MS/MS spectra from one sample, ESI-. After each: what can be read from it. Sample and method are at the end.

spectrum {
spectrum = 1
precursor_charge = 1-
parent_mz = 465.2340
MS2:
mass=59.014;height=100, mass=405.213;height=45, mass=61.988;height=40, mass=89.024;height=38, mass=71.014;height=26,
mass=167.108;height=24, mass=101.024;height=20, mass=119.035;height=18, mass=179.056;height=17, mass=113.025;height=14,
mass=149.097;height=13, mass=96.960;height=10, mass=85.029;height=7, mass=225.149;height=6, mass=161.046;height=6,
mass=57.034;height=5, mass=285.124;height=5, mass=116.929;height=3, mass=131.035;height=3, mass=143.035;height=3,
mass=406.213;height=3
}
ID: Composition C21H37O11-; not identified further. Confidence 1.00. CE 27.5.
Assigned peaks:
- m/z 405.213 C19H33O9- (C2H4O2 lost)
- m/z 225.149 C13H21O3-
- m/z 179.056 C6H11O6-
- m/z 167.108 C10H15O2-
- m/z 161.046 C6H9O5-
- m/z 149.097 C10H13O-
- m/z 119.035 C4H7O4-
- m/z 113.025 C5H5O3-
- m/z 101.024 C4H5O3-
- m/z 89.024 C3H5O3-
- m/z 85.029 C4H5O2-
- m/z 71.014 C3H3O2-
- m/z 59.014 C2H3O2-
- m/z 57.034 C3H5O-

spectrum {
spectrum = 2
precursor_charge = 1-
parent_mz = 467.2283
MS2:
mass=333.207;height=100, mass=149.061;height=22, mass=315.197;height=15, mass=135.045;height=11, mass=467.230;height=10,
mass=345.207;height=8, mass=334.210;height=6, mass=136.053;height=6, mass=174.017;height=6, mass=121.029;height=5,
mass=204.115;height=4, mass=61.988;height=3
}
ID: Composition C24H35O9-; not identified further. Confidence 0.97. CE 27.5.
Assigned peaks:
- m/z 467.230 precursor
- m/z 345.207 C21H29O4-
- m/z 333.207 C20H29O4-
- m/z 315.197 C20H27O3-
- m/z 149.061 C9H9O2-
- m/z 135.045 C8H7O2-
- m/z 121.029 C7H5O2-

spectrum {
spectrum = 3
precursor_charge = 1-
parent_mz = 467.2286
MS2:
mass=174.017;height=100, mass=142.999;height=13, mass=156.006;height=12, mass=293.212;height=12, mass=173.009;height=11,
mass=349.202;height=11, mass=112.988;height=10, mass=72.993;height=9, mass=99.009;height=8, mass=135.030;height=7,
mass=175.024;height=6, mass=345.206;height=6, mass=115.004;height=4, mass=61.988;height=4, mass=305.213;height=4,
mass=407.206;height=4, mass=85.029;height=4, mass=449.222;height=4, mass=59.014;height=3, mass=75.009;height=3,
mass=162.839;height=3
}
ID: Ion C24H35O9-, likely [M-H]- of C24H36O9; structure open. Confidence 0.93. CE 27.5.
Assigned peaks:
- m/z 349.202 C20H29O5-
- m/z 305.213 C19H29O3-
- m/z 293.212 C18H29O3-
- m/z 174.017 C6H6O6-•
- m/z 173.009 C6H5O6-
- m/z 156.006 C6H4O5-•
- m/z 142.999 C5H3O5-
- m/z 135.030 C4H7O5-
- m/z 115.004 C4H3O4-
- m/z 112.988 C4HO4-
- m/z 99.009 C4H3O3-
- m/z 72.993 C2HO3-

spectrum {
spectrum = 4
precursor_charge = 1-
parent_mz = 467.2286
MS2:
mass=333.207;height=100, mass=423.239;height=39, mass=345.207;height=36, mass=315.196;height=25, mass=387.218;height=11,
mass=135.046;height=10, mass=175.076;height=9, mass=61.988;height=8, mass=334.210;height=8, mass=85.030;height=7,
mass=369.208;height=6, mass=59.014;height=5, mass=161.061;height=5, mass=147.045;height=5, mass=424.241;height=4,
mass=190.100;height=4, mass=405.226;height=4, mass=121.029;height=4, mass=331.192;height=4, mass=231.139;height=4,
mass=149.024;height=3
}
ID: Ion formula probably C24H35O9-. Confidence 0.87. CE 27.5.
Assigned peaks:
- m/z 423.239 C23H35O7- (CO2 lost)
- m/z 387.218 C23H31O5- (CH4O4 lost)
- m/z 369.208 C23H29O4- (CH6O5 lost)
- m/z 345.207 C21H29O4-
- m/z 333.207 C20H29O4-
- m/z 315.196 C20H27O3-
- m/z 175.076 C11H11O2-
- m/z 161.061 C10H9O2-
- m/z 147.045 C9H7O2-
- m/z 135.046 C8H7O2-
- m/z 85.030 C4H5O2-
- m/z 59.014 C2H3O2-

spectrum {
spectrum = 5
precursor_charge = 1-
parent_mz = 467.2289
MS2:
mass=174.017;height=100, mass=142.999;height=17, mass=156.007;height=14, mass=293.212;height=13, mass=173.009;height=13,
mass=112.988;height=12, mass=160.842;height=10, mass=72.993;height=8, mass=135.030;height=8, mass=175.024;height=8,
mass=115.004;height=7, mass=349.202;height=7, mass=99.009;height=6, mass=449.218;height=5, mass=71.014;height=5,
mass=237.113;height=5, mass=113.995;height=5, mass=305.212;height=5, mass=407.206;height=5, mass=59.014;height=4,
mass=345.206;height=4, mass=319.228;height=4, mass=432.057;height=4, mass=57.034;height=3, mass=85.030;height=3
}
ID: Ion C24H35O9-, likely [M-H]- of C24H36O9; structure open. Confidence 0.92. CE 27.5.
Assigned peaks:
- m/z 449.218 C24H33O8- (H2O lost)
- m/z 349.202 C20H29O5-
- m/z 305.212 C19H29O3-
- m/z 293.212 C18H29O3-
- m/z 237.113 C13H17O4-
- m/z 174.017 C6H6O6-•
- m/z 173.009 C6H5O6-
- m/z 156.007 C6H4O5-•
- m/z 142.999 C5H3O5-
- m/z 135.030 C4H7O5-
- m/z 115.004 C4H3O4-
- m/z 112.988 C4HO4-
- m/z 99.009 C4H3O3-
- m/z 72.993 C2HO3-
- m/z 71.014 C3H3O2-
- m/z 59.014 C2H3O2-

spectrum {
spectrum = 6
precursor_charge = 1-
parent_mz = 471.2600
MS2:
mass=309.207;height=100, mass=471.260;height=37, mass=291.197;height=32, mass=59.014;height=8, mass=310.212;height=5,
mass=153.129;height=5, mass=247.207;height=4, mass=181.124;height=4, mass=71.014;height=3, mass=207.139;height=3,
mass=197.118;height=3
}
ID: Ion C24H39O9-, likely [M-H]- of C24H40O9; structure open. Confidence 0.95. CE 27.5.
Assigned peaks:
- m/z 471.260 precursor
- m/z 309.207 C18H29O4-
- m/z 291.197 C18H27O3-
- m/z 247.207 C17H27O-
- m/z 153.129 C10H17O-
- m/z 59.014 C2H3O2-

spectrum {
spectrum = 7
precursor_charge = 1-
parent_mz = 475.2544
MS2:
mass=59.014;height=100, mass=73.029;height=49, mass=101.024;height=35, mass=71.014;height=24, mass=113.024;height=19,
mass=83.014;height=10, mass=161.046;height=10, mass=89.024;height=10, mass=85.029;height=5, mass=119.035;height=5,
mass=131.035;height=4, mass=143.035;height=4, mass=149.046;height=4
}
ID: Composition C23H39O10-; not identified further. Confidence 0.99. CE 27.5.
Assigned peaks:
- m/z 161.046 C6H9O5-
- m/z 143.035 C6H7O4-
- m/z 131.035 C5H7O4-
- m/z 119.035 C4H7O4-
- m/z 113.024 C5H5O3-
- m/z 101.024 C4H5O3-
- m/z 89.024 C3H5O3-
- m/z 85.029 C4H5O2-
- m/z 83.014 C4H3O2-
- m/z 73.029 C3H5O2-
- m/z 71.014 C3H3O2-
- m/z 59.014 C2H3O2-

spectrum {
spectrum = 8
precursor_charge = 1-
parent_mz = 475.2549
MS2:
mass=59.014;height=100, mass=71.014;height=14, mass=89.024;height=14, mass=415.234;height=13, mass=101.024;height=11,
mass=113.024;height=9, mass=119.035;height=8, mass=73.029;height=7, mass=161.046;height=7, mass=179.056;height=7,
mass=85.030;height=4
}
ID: Composition C23H39O10-; not identified further. Confidence 0.99. CE 27.5.
Assigned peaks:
- m/z 415.234 C21H35O8- (C2H4O2 lost)
- m/z 179.056 C6H11O6-
- m/z 161.046 C6H9O5-
- m/z 119.035 C4H7O4-
- m/z 113.024 C5H5O3-
- m/z 101.024 C4H5O3-
- m/z 89.024 C3H5O3-
- m/z 85.030 C4H5O2-
- m/z 73.029 C3H5O2-
- m/z 71.014 C3H3O2-
- m/z 59.014 C2H3O2-

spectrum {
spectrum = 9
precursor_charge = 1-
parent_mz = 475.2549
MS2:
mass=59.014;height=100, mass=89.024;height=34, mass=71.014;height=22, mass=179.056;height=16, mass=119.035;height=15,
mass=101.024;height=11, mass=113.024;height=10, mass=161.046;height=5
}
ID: Composition C23H39O10-; not identified further. Confidence 0.99. CE 27.5.
Assigned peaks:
- m/z 179.056 C6H11O6-
- m/z 161.046 C6H9O5-
- m/z 119.035 C4H7O4-
- m/z 113.024 C5H5O3-
- m/z 101.024 C4H5O3-
- m/z 89.024 C3H5O3-
- m/z 71.014 C3H3O2-
- m/z 59.014 C2H3O2-

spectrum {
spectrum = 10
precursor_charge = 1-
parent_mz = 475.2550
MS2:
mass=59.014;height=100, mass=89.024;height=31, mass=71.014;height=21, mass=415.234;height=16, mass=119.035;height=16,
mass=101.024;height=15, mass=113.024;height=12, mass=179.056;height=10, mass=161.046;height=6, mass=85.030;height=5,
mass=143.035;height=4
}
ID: Composition C23H39O10-; not identified further. Confidence 0.99. CE 27.5.
Assigned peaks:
- m/z 415.234 C21H35O8- (C2H4O2 lost)
- m/z 179.056 C6H11O6-
- m/z 161.046 C6H9O5-
- m/z 119.035 C4H7O4-
- m/z 113.024 C5H5O3-
- m/z 101.024 C4H5O3-
- m/z 89.024 C3H5O3-
- m/z 85.030 C4H5O2-
- m/z 71.014 C3H3O2-
- m/z 59.014 C2H3O2-

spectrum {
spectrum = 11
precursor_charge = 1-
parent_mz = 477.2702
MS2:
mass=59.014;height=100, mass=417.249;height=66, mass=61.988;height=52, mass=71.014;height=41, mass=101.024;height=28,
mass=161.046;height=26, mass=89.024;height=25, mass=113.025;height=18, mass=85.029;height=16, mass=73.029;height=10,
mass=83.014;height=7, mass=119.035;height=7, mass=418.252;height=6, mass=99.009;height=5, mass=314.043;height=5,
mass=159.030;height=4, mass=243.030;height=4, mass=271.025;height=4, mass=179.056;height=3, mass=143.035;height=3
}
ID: Composition C23H41O10-; not identified further. Confidence 0.99. CE 27.5.
Assigned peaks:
- m/z 417.249 C21H37O8- (C2H4O2 lost)
- m/z 161.046 C6H9O5-
- m/z 159.030 C6H7O5-
- m/z 119.035 C4H7O4-
- m/z 113.025 C5H5O3-
- m/z 101.024 C4H5O3-
- m/z 99.009 C4H3O3-
- m/z 89.024 C3H5O3-
- m/z 85.029 C4H5O2-
- m/z 83.014 C4H3O2-
- m/z 73.029 C3H5O2-
- m/z 71.014 C3H3O2-
- m/z 59.014 C2H3O2-

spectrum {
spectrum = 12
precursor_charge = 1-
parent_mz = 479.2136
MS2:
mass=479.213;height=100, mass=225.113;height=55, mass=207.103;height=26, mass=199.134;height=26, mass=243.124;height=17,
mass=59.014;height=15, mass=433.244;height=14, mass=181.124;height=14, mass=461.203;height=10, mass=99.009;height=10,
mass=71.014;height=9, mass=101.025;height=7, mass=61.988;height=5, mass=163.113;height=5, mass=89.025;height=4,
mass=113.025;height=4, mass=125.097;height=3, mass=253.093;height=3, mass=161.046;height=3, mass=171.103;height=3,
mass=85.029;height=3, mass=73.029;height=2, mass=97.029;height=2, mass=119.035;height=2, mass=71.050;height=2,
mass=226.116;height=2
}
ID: Composition C21H35O12-; not identified further. Confidence 1.00. CE 27.5.
Assigned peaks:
- m/z 479.213 precursor
- m/z 461.203 C21H33O11- (H2O lost)
- m/z 253.093 C9H17O8-
- m/z 243.124 C12H19O5-
- m/z 225.113 C12H17O4-
- m/z 207.103 C12H15O3-
- m/z 199.134 C11H19O3-
- m/z 181.124 C11H17O2-
- m/z 171.103 C9H15O3-
- m/z 163.113 C11H15O-
- m/z 161.046 C6H9O5-
- m/z 125.097 C8H13O-
- m/z 119.035 C4H7O4-
- m/z 113.025 C5H5O3-
- m/z 101.025 C4H5O3-
- m/z 99.009 C4H3O3-
- m/z 97.029 C5H5O2-
- m/z 89.025 C3H5O3-
- m/z 85.029 C4H5O2-
- m/z 73.029 C3H5O2-
- m/z 71.014 C3H3O2-
- m/z 59.014 C2H3O2-

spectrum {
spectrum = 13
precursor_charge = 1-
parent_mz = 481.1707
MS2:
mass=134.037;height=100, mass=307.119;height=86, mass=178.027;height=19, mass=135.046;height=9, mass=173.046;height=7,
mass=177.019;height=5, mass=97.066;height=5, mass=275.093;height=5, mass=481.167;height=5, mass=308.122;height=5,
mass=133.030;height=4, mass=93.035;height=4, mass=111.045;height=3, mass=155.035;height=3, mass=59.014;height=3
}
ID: Ion C23H29O11-, likely [M-H]- of C23H30O11; structure open. Confidence 0.98. CE 27.5.
Assigned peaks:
- m/z 481.167 precursor
- m/z 307.119 C16H19O6-
- m/z 275.093 C15H15O5-
- m/z 178.027 C9H6O4-•
- m/z 177.019 C9H5O4-
- m/z 173.046 C7H9O5-
- m/z 135.046 C8H7O2-
- m/z 134.037 C8H6O2-•
- m/z 133.030 C8H5O2-
- m/z 97.066 C6H9O-

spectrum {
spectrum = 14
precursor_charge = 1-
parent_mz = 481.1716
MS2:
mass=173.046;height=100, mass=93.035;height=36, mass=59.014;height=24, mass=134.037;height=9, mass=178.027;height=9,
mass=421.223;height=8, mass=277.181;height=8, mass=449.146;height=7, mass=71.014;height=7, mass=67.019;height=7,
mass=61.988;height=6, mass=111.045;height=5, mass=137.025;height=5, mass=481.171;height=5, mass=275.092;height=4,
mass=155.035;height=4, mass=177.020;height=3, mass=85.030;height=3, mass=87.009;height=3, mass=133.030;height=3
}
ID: Ion C23H29O11-, likely [M-H]- of C23H30O11; structure open. Confidence 0.98. CE 27.5.
Assigned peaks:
- m/z 481.171 precursor
- m/z 449.146 C22H25O10- (CH4O lost)
- m/z 277.181 C17H25O3-
- m/z 173.046 C7H9O5-
- m/z 137.025 C7H5O3-
- m/z 111.045 C6H7O2-
- m/z 93.035 C6H5O-
- m/z 71.014 C3H3O2-
- m/z 67.019 C4H3O-
- m/z 59.014 C2H3O2-

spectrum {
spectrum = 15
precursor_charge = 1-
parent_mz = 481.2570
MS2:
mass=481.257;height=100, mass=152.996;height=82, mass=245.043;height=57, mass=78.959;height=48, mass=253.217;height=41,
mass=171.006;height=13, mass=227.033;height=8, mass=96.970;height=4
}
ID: Fragments are those of a lysophosphatidylglycerol. Mass fits LPG 16:1, C22H43O9P, as [M-H]-. CE 27.5.
Assigned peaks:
- m/z 481.257 precursor
- m/z 253.217 C16H29O2-
- m/z 245.043 C6H14O8P-
- m/z 227.033 C6H12O7P-
- m/z 171.006 C3H8O6P-
- m/z 152.996 C3H6O5P-
- m/z 96.970 H2O4P-
- m/z 78.959 O3P-

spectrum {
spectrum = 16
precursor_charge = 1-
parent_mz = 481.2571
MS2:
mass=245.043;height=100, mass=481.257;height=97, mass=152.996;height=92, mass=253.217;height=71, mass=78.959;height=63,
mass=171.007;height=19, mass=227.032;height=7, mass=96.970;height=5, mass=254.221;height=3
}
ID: LPG 16:1, C22H43O9P, [M-H]-; lysophosphatidylglycerol by its class-specific fragments. CE 27.5.
Assigned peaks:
- m/z 481.257 precursor
- m/z 253.217 C16H29O2-
- m/z 245.043 C6H14O8P-
- m/z 227.032 C6H12O7P-
- m/z 171.007 C3H8O6P-
- m/z 152.996 C3H6O5P-
- m/z 96.970 H2O4P-
- m/z 78.959 O3P-

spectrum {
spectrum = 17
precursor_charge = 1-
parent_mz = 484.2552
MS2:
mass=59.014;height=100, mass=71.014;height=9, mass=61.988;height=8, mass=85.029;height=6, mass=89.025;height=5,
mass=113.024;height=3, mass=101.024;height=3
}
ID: C24H38NO9- fits the precursor and fragments; [M-H]- of C24H39NO9. Structure not assigned. CE 27.5.
Assigned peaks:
- m/z 89.025 C3H5O3-
- m/z 85.029 C4H5O2-
- m/z 71.014 C3H3O2-
- m/z 59.014 C2H3O2-

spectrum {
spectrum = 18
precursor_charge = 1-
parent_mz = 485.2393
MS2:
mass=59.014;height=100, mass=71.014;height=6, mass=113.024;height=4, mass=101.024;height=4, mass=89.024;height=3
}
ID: Ion formula probably C24H37O10-. Confidence 0.57. CE 27.5.
Assigned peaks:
- m/z 113.024 C5H5O3-
- m/z 101.024 C4H5O3-
- m/z 71.014 C3H3O2-
- m/z 59.014 C2H3O2-

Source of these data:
Organism listed for the study: Rostellularia procumbens
Instrument: Q Exactive
Title: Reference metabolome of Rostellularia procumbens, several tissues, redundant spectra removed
